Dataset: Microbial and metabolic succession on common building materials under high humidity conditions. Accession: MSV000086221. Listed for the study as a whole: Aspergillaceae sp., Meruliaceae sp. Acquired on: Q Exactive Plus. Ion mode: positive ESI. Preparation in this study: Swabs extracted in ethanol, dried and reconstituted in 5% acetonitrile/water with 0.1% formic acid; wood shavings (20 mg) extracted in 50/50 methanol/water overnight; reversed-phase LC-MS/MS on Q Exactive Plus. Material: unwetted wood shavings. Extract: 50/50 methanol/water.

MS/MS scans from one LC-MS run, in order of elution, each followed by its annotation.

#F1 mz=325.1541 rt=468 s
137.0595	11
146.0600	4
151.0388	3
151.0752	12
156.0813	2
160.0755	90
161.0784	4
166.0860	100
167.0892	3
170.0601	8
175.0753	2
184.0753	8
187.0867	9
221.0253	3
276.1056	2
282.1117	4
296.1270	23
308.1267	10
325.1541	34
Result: Likely formula C19H20N2O3 ([M+H]+, ion C19H21N2O3+).
Peak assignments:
- 137.0595 = C8H9O2+
- 146.0600 = C9H8NO+
- 151.0752 = C9H11O2+
- 160.0755 = C10H10NO+
- 166.0860 = C9H12NO2+
- 170.0601 = C11H8NO+
- 184.0753 = C12H10NO+
- 187.0867 = C11H11N2O+
- 282.1117 = C17H16NO3+ (C2H5N lost)
- 296.1270 = C18H18NO3+ (CH3N lost)
- 308.1267 = C19H18NO3+ (NH3 lost)
- 325.1541 = C19H21N2O3+ (precursor)
Possible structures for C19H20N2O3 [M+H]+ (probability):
- COc1ccc(CC2NCCc3c2[nH]c2ccc(O)cc32)cc1O (in silico), p=0.08
- COc1ccc(OC)c(C2NCCC23C(=O)Nc2ccccc23)c1, p=0.07
- COc1ccc(C2NCCC23C(=O)Nc2ccccc23)c(OC)c1, p=0.07
- COc1ccc(C2NCCC23C(=O)Nc2ccccc23)cc1OC, p=0.06
- COc1cc(CC2NCCc3c2[nH]c2ccc(O)cc32)ccc1O (in silico), p=0.03
- not listed, p=0.69

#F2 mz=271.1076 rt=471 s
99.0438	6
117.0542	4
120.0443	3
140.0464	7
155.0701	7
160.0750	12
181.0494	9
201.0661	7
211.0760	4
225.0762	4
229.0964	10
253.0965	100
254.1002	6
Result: Ion formula C15H15N2O3+; adduct and structure open.
Peak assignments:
- 99.0438 = C5H7O2+
- 155.0701 = C8H11O3+
- 160.0750 = C10H10NO+
- 201.0661 = C11H9N2O2+ (C4H6O lost)
- 229.0964 = C13H13N2O2+ (C2H2O lost)
- 253.0965 = C15H13N2O2+ (H2O lost)
Possible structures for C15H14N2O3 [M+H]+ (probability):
- O=C(NCCc1c[nH]c2ccc(O)cc12)c1ccco1 (in silico), p=0.14
- Cn1c2c(c(=O)c3ccccc31)C(=O)N1CCCC21O, p=0.06
- not listed, p=0.80

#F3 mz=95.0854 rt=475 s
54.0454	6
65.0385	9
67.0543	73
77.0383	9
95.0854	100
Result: Ion formula C7H11+; adduct and structure open. Possibly formed in the source.
Peak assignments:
- 65.0385 = C5H5+ (C2H6 lost)
- 67.0543 = C5H7+ (C2H4 lost)
- 95.0854 = C7H11+ (precursor)

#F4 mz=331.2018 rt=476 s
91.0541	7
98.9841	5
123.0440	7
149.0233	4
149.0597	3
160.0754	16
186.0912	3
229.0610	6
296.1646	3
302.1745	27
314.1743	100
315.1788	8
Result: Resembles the [M+NH4]+ spectrum of Piperine (O=C(C=CC=Cc1ccc2c(c1)OCO2)N1CCCCC1, m/z 303.1703); the precursor differs by +C2H4. Formula C19H23NO3, [M+NH4]+. The link is tentative.
Peak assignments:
- 160.0754 = C10H10NO+
- 186.0912 = C12H12NO+
- 296.1646 = C19H22NO2+ (H2O + NH3 lost)
- 302.1745 = C18H24NO3+ (CH3N lost)
- 314.1743 = C19H24NO3+ (NH3 lost)

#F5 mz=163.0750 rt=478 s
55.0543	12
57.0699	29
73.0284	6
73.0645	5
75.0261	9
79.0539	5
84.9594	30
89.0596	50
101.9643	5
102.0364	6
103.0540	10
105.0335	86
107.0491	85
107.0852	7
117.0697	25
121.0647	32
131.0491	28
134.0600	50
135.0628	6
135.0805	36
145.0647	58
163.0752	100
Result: Ion formula C10H11O2+; adduct and structure open.
Peak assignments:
- 55.0543 = C4H7+
- 73.0284 = C3H5O2+ (C7H6 lost)
- 79.0539 = C6H7+ (C4H4O2 lost)
- 103.0540 = C8H7+ (C2H4O2 lost)
- 105.0335 = C7H5O+ (C3H6O lost)
- 107.0491 = C7H7O+ (C3H4O lost)
- 107.0852 = C8H11+ (C2O2 lost)
- 117.0697 = C9H9+ (CH2O2 lost)
- 121.0647 = C8H9O+ (C2H2O lost)
- 131.0491 = C9H7O+ (CH4O lost)
- 135.0805 = C9H11O+ (CO lost)
- 145.0647 = C10H9O+ (H2O lost)
- 163.0752 = C10H11O2+ (precursor)

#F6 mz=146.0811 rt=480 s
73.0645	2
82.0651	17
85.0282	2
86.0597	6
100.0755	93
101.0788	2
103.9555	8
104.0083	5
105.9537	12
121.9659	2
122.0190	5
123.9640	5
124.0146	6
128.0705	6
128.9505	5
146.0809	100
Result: Likely formula C6H11NO3 ([M+H]+, ion C6H12NO3+). Likely class: Carboxylic acids and derivatives.
Peak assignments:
- 82.0651 = C5H8N+ (CH2O2 + H2O lost)
- 86.0597 = C4H8NO+ (C2H4O2 lost)
- 100.0755 = C5H10NO+ (CH2O2 lost)
- 128.0705 = C6H10NO2+ (H2O lost)
- 146.0809 = C6H12NO3+ (precursor)
Possible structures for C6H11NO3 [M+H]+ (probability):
- CN1CC(O)CC1C(=O)O, p=0.06
- O=C(O)C1CCC(O)CN1, p=0.06
- O=C(O)C1CC(O)CCN1, p=0.03
- not listed, p=0.85

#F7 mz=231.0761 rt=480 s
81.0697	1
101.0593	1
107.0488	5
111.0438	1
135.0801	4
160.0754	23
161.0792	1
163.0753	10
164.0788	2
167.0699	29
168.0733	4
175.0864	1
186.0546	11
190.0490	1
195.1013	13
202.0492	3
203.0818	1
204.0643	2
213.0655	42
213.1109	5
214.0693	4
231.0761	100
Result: Likely formula C12H10N2O3 ([M+H]+, ion C12H11N2O3+).
Peak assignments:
- 107.0488 = C7H7O+
- 135.0801 = C9H11O+ (C3N2O2 lost)
- 160.0754 = C10H10NO+ (C2HNO2 lost)
- 163.0753 = C10H11O2+ (C2N2O lost)
- 186.0546 = C11H8NO2+ (CH3NO lost)
- 202.0492 = C11H8NO3+ (CH3N lost)
- 204.0643 = C11H10NO3+ (HCN lost)
- 213.0655 = C12H9N2O2+ (H2O lost)
- 231.0761 = C12H11N2O3+ (precursor)

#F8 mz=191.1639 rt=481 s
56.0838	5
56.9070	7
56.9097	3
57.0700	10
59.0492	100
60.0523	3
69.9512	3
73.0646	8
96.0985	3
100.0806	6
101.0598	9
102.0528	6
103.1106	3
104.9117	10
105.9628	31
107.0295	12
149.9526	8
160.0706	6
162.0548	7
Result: Likely formula C10H22O3 ([M+H]+, ion C10H23O3+). Likely class: Organooxygen compounds.
Peak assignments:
- 57.0700 = C4H9+
- 59.0492 = C3H7O+
- 73.0646 = C4H9O+
- 101.0598 = C5H9O2+ (C5H14O lost)
Possible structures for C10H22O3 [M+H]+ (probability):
- 1-(1-butoxypropan-2-yloxy)propan-2-ol, CCCCOCC(C)OCC(C)O, p=0.11
- 3-(3-butoxypropoxy)propan-1-ol, CCCCOCCCOCCCO (in silico), p=0.09
- not listed, p=0.80

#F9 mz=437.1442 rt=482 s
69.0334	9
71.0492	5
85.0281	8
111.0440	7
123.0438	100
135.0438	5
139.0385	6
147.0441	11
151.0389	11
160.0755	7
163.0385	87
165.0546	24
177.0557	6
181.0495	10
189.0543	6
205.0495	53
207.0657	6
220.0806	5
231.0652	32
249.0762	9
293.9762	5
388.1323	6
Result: Likely formula C21H24O10 ([M+H]+, ion C21H25O10+). Likely class: Flavonoids.
Peak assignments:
- 69.0334 = C4H5O+
- 71.0492 = C4H7O+
- 85.0281 = C4H5O2+
- 111.0440 = C6H7O2+
- 123.0438 = C7H7O2+
- 135.0438 = C8H7O2+
- 139.0385 = C7H7O3+
- 147.0441 = C9H7O2+
- 151.0389 = C8H7O3+
- 163.0385 = C9H7O3+
- 165.0546 = C9H9O3+
- 181.0495 = C9H9O4+
- 189.0543 = C11H9O3+
- 205.0495 = C11H9O4+
- 207.0657 = C11H11O4+
- 231.0652 = C13H11O4+
- 249.0762 = C13H13O5+
Possible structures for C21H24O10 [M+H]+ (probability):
- CC1OC(c2c(O)cc(O)c3c2OC(c2ccc(O)c(O)c2)C(O)C3)C(O)C(O)C1O, p=0.18
- CC1OC(c2c(O)cc3c(c2O)CC(O)C(c2ccc(O)c(O)c2)O3)C(O)C(O)C1O, p=0.10
- not listed, p=0.72

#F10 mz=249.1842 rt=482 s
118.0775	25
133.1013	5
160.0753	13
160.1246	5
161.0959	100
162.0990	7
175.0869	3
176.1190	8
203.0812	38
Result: Ion formula C16H25O2+; adduct and structure open. Possibly formed in the source.
Peak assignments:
- 118.0775 = C9H10+•
- 133.1013 = C10H13+
- 161.0959 = C11H13O+ (C5H12O lost)

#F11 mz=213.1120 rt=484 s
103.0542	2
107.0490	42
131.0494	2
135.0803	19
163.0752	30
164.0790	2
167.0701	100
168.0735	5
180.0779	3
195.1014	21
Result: Ion formula C11H17O4+; adduct and structure open. Likely class: Phenols.
Peak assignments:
- 107.0490 = C7H7O+
- 135.0803 = C9H11O+ (C2H6O3 lost)
- 163.0752 = C10H11O2+ (CH6O2 lost)
- 167.0701 = C9H11O3+ (C2H6O lost)
- 195.1014 = C11H15O3+ (H2O lost)

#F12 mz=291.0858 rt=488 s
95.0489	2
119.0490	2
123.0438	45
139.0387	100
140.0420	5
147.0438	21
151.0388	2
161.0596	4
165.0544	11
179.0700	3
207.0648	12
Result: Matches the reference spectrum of epicatechin. Formula C15H14O6, ion [M+H]+, structure Oc1cc(O)c2c(c1)OC(c1ccc(O)c(O)c1)C(O)C2. The isomer 3`,4,4`,5,7-Pentahydroxyflavan (Oc1cc(O)c2c(c1)OC(c1ccc(O)c(O)c1)CC2O) fits about as well. Class: Flavonoids.
Peak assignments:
- 95.0489 = C6H7O+
- 119.0490 = C8H7O+
- 123.0438 = C7H7O2+
- 139.0387 = C7H7O3+
- 147.0438 = C9H7O2+
- 151.0388 = C8H7O3+
- 161.0596 = C10H9O2+
- 165.0544 = C9H9O3+
- 179.0700 = C10H11O3+
- 207.0648 = C11H11O4+ (C4H4O2 lost)
